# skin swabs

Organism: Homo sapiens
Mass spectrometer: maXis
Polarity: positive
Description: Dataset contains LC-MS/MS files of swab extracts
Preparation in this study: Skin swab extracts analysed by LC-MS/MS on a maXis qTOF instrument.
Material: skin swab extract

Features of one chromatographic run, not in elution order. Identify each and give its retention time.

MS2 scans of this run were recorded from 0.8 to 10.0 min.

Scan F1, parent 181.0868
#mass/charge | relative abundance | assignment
95.048 | 180 | C6H7O+ (loss of C4H6O2)
96.052 | 73 | 
121.027 | 173 | C7H5O2+ (loss of C3H8O)
121.105 | 44 | 
137.094 | 56 | 
139.039 | 1000 | C7H7O3+ (loss of C3H6)
139.138 | 14 | 
140.042 | 135 | 
141.956 | 18 | 
181.087 | 121 | C10H13O3+ precursor
Scan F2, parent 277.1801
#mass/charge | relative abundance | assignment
95.087 | 328 | C7H11+
109.102 | 289 | C8H13+
117.070 | 410 | C9H9+
121.100 | 285 | C9H13+
131.086 | 1000 | C10H11+
149.008 | 340 | 
165.128 | 344 | C11H17O+
171.116 | 305 | C13H15+
173.098 | 289 | C12H13O+
187.149 | 348 | C14H19+ (loss of C3H6O3)
189.136 | 422 | 
191.107 | 605 | C12H15O2+ (loss of C5H10O)
194.124 | 301 | 
231.064 | 289 | 
231.174 | 461 | C16H23O+ (loss of CH2O2)
241.139 | 324 | 
244.126 | 367 | 
245.130 | 422 | 
259.171 | 867 | C17H23O2+ (loss of H2O)
269.168 | 340 | 
275.164 | 316 | 
277.181 | 594 | C17H25O3+ precursor
Scan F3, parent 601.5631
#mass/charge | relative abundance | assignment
89.063 | 14 | 
110.038 | 10 | 
177.107 | 21 | 
183.173 | 11 | 
193.050 | 30 | 
237.076 | 22 | 
238.110 | 10 | 
240.233 | 769 | C15H30NO+
241.234 | 150 | 
282.152 | 13 | 
301.286 | 1000 | C17H37N2O2+
302.289 | 268 | 
303.248 | 10 | 
303.292 | 38 | 
367.205 | 10 | 
396.207 | 15 | 
443.108 | 12 | 
538.317 | 11 | 
Scan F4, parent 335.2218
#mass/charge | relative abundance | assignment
95.085 | 42 | C7H11+
103.043 | 49 | 
169.105 | 76 | 
179.141 | 43 | C12H19O+
190.010 | 44 | 
227.180 | 66 | C17H23+
231.104 | 47 | 
239.143 | 58 | C17H19O+ (loss of C3H12O3)
243.213 | 42 | C18H27+ (loss of C2H4O4)
253.192 | 94 | 
256.185 | 82 | 
261.151 | 51 | C16H21O3+ (loss of C4H10O)
271.205 | 498 | C19H27O+ (loss of CH2O2 + H2O)
272.211 | 122 | 
273.215 | 62 | 
299.203 | 94 | C20H27O2+ (loss of 2 H2O)
300.212 | 45 | 
301.214 | 73 | 
317.211 | 1000 | C20H29O3+ (loss of H2O)
318.213 | 212 | 
319.227 | 78 | 
333.210 | 59 | 
Scan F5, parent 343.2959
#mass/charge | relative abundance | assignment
95.085 | 10 | 
183.173 | 11 | 
226.214 | 21 | 
240.233 | 1000 | C15H30NO+
241.234 | 145 | 
343.295 | 221 | C19H39N2O3+ precursor
Scan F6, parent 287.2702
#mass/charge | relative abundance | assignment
226.216 | 938 | C14H28NO+ (loss of C2H7NO)
227.221 | 142 | 
270.243 | 116 | C16H32NO2+ (loss of NH3)
287.269 | 1000 | C16H35N2O2+ precursor
Scan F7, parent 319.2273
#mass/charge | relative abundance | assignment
109.102 | 95 | C8H13+
133.101 | 104 | C10H13+
155.091 | 79 | 
163.118 | 54 | 
185.130 | 63 | 
191.143 | 64 | C13H19O+
193.122 | 100 | C12H17O2+
195.098 | 62 | 
199.149 | 271 | C15H19+
203.104 | 79 | 
212.235 | 56 | 
213.169 | 67 | 
245.153 | 75 | C16H21O2+ (loss of C4H10O)
255.209 | 461 | C19H27+ (loss of CH2O2 + H2O)
256.208 | 81 | 
263.167 | 61 | C16H23O3+ (loss of C4H8)
273.220 | 1000 | C19H29O+ (loss of CH2O2)
274.228 | 249 | 
301.218 | 260 | C20H29O2+ (loss of H2O)
302.219 | 94 | 
317.219 | 91 | 
319.228 | 770 | C20H31O3+ precursor
Scan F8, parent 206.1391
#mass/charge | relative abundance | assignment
76.075 | 39 | 
103.074 | 57 | C5H11O2+
115.072 | 45 | 
125.097 | 32 | 
169.101 | 40 | 
171.103 | 595 | C9H15O3+ (loss of H2O + NH3)
171.794 | 10 | 
172.106 | 33 | 
175.120 | 44 | 
188.126 | 69 | 
189.113 | 1000 | C9H17O4+ (loss of NH3)
190.118 | 34 | 
200.046 | 43 | 
206.138 | 438 | C9H20NO4+ precursor
Scan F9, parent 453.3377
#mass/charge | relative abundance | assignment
95.082 | 88 | 
119.084 | 184 | C9H11+
133.098 | 53 | 
159.114 | 60 | 
174.134 | 51 | 
175.151 | 129 | 
187.148 | 191 | C14H19+
191.178 | 90 | C14H23+
201.161 | 185 | 
213.164 | 133 | C16H21+
215.181 | 106 | C16H23+
219.174 | 436 | C15H23O+
227.182 | 70 | C17H23+
235.167 | 117 | C15H23O2+
247.177 | 119 | 
267.209 | 51 | C20H27+
348.270 | 64 | 
407.333 | 385 | C29H43O+ (loss of CH2O2)
408.338 | 176 | 
409.343 | 57 | 
435.332 | 155 | 
453.337 | 1000 | C30H45O3+ precursor
Scan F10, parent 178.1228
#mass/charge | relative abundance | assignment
91.053 | 175 | C7H7+ (loss of C4H9NO)
119.083 | 85 | 
145.089 | 18 | 
178.122 | 1000 | C11H16NO+ precursor
Scan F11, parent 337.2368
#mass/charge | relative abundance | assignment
95.087 | 234 | C7H11+
149.097 | 161 | C10H13O+
193.123 | 217 | C12H17O2+
201.160 | 144 | 
203.184 | 182 | 
245.227 | 374 | C18H29+ (loss of C2H4O4)
246.229 | 178 | 
255.211 | 602 | C19H27+ (loss of CH6O4)
271.205 | 310 | C19H27O+ (loss of CH6O3)
272.208 | 158 | 
273.222 | 1000 | C19H29O+ (loss of CH2O2 + H2O)
289.213 | 343 | C19H29O2+ (loss of CH4O2)
291.235 | 373 | C19H31O2+ (loss of CH2O2)
292.237 | 176 | 
301.215 | 248 | C20H29O2+ (loss of 2 H2O)
302.225 | 171 | 
318.216 | 136 | 
319.229 | 974 | C20H31O3+ (loss of H2O)
320.229 | 138 | 
321.146 | 134 | 
335.216 | 338 | 
337.239 | 312 | C20H33O4+ precursor
Scan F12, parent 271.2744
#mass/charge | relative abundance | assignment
159.050 | 9 | 
161.136 | 10 | 
178.133 | 9 | 
183.175 | 34 | 
184.182 | 11 | 
201.045 | 12 | 
211.070 | 13 | 
215.136 | 12 | 
239.168 | 11 | 
240.233 | 905 | C15H30NO+ (loss of CH5N)
241.235 | 123 | 
254.247 | 72 | C16H32NO+ (loss of NH3)
255.250 | 24 | 
269.252 | 14 | 
271.274 | 1000 | C16H35N2O+ precursor
Scan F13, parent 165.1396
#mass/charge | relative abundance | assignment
82.064 | 136 | C5H8N+ (loss of C5H9N)
95.083 | 38 | 
96.078 | 73 | 
97.107 | 44 | 
111.116 | 254 | C8H15+ (loss of C2H2N2)
112.123 | 57 | 
113.050 | 50 | 
124.085 | 42 | 
125.985 | 36 | 
138.128 | 1000 | C9H16N+ (loss of HCN)
139.132 | 141 | 
165.139 | 299 | C10H17N2+ precursor
Scan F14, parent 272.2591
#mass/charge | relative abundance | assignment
104.071 | 116 | C4H10NO2+
135.116 | 12 | C10H15+
137.092 | 12 | 
220.171 | 24 | 
256.272 | 20 | 
270.336 | 20 | 
272.260 | 1000 | C16H34NO2+ precursor
Scan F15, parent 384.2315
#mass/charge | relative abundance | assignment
89.060 | 574 | C4H9O2+
90.056 | 58 | C3H8NO2+
103.040 | 245 | C4H7O3+
130.087 | 116 | C6H12NO2+
131.066 | 92 | 
133.086 | 1000 | C6H13O3+
134.090 | 246 | 
141.091 | 47 | C8H13O2+
147.061 | 73 | 
155.098 | 262 | 
159.104 | 76 | 
177.112 | 788 | C8H17O4+
178.114 | 84 | 
199.127 | 82 | 
219.119 | 55 | 
221.138 | 159 | C10H21O5+
243.157 | 53 | 
265.158 | 50 | 
304.175 | 52 | 
309.196 | 75 | 
340.248 | 46 | C17H35NNaO4+ (loss of CO2)
382.228 | 55 | 
Scan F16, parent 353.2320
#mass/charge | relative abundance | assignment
109.099 | 102 | 
149.131 | 83 | C11H17+
159.120 | 87 | 
173.136 | 122 | 
175.149 | 311 | C13H19+
243.213 | 260 | C18H27+
244.213 | 87 | 
259.210 | 74 | 
261.220 | 723 | C18H29O+ (loss of C2H4O4)
262.227 | 85 | 
271.203 | 95 | C19H27O+ (loss of CH6O4)
287.202 | 102 | C19H27O2+ (loss of CH6O3)
289.216 | 483 | C19H29O2+ (loss of CH2O2 + H2O)
307.225 | 867 | C19H31O3+ (loss of CH2O2)
308.232 | 150 | 
319.187 | 78 | 
333.205 | 293 | 
334.208 | 107 | 
335.220 | 1000 | C20H31O4+ (loss of H2O)
336.227 | 245 | 
351.222 | 108 | 
353.231 | 172 | C20H33O5+ precursor

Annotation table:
F1 (181.0868): Likely formula C10H12O3 ([M+H]+, ion C10H13O3+). Likely class: Benzene and substituted derivatives. Retention time: 253 s.
Structure candidates for C10H12O3 [M+H]+, most likely first: Propylparaben, CCCOC(=O)c1ccc(O)cc1: 0.36 | Isopropylparaben, CC(C)OC(=O)c1ccc(O)cc1: 0.26 | 4-Propoxybenzoic acid, CCCOc1ccc(C(=O)O)cc1: 0.05 | 4-Isopropoxybenzoic acid, CC(C)Oc1ccc(C(=O)O)cc1: 0.04 | other: 0.29
F2 (277.1801): Composition C17H25O3+; not identified further. Retention time: 228 s.
F3 (601.5631): Composition C34H73N4O4+; not identified further. Retention time: 283 s.
F4 (335.2218): Likely formula C20H30O4 ([M+H]+, ion C20H31O4+). Confidence 0.87. Retention time: 302 s.
F5 (343.2959): Composition C19H39N2O3+; not identified further. Likely class: Carboxylic acids and derivatives. Confidence 1.00. Retention time: 279 s.
F6 (287.2702): Likely formula C16H34N2O2 ([M+H]+, ion C16H35N2O2+). Retention time: 270 s.
Structure candidates for C16H34N2O2 [M+H]+, most likely first: N-[2-(2-hydroxyethylamino)ethyl]dodecanamide, CCCCCCCCCCCC(=O)NCCNCCO: 0.47 | N-(2-aminoethyl)-N-(2-hydroxyethyl)dodecanamide, CCCCCCCCCCCC(=O)N(CCN)CCO: 0.05 | other: 0.48
F7 (319.2273): Composition C20H31O3+; not identified further. Retention time: 289 s.
F8 (206.1391): Composition C9H20NO4+; not identified further. Likely class: Fatty Acyls. Retention time: 188 s.
F9 (453.3377): Composition C30H45O3+; not identified further. Confidence 0.94. Retention time: 300 s.
F10 (178.1228): Likely formula C11H15NO ([M+H]+, ion C11H16NO+). Retention time: 220 s.
Structure candidates for C11H15NO [M+H]+, most likely first: Mephedrone, CNC(C)C(=O)c1ccc(C)cc1: 0.37 | 2-(1-phenylpropan-2-ylamino)acetaldehyde, CC(Cc1ccccc1)NCC=O: 0.04 | CC(=O)NC(C)Cc1ccccc1: 0.03 | other: 0.56
F11 (337.2368): Composition C20H33O4+; not identified further. Retention time: 288 s.
F12 (271.2744): Likely formula C16H34N2O ([M+H]+, ion C16H35N2O+). Retention time: 277 s.
Structure candidates for C16H34N2O [M+H]+, most likely first: N-[3-(methylamino)propyl]dodecanamide, CCCCCCCCCCCC(=O)NCCCNC: 0.30 | N-(3-aminopropyl)-N-methyldodecanamide, CCCCCCCCCCCC(=O)N(C)CCCN: 0.07 | other: 0.63
F13 (165.1396): Likely formula C10H16N2 ([M+H]+, ion C10H17N2+). Retention time: 259 s.
Structure candidates for C10H16N2 [M+H]+, most likely first: 2,5-diisocyano-2,5-dimethylhexane, [C-]#[N+]C(C)(C)CCC(C)(C)[N+]#[C-]: 0.30 | 1,8-diisocyanooctane, [C-]#[N+]CCCCCCCC[N+]#[C-]: 0.15 | 2,2,5,5-tetramethylhexanedinitrile, CC(C)(C#N)CCC(C)(C)C#N: 0.11 | 2,5-diisocyano-2,4-dimethylhexane, [C-]#[N+]C(C)C(C)CC(C)(C)[N+]#[C-]: 0.05 | other: 0.39
F14 (272.2591): Likely formula C16H33NO2 ([M+H]+, ion C16H34NO2+). Retention time: 293 s.
Structure candidates for C16H33NO2 [M+H]+, most likely first: 2-(Dodecyldimethylammonio)acetate, CCCCCCCCCCCC[N+](C)(C)CC(=O)[O-]: 0.49 | other: 0.51
F15 (384.2315): Likely formula C18H35NO6 ([M+Na]+, ion C18H35NNaO6+). Likely class: Carboxylic acids and derivatives. This ion alone may not settle the call. Confidence 0.91. Retention time: 192 s.
F16 (353.2320): Composition C20H33O5+; not identified further. Retention time: 276 s.
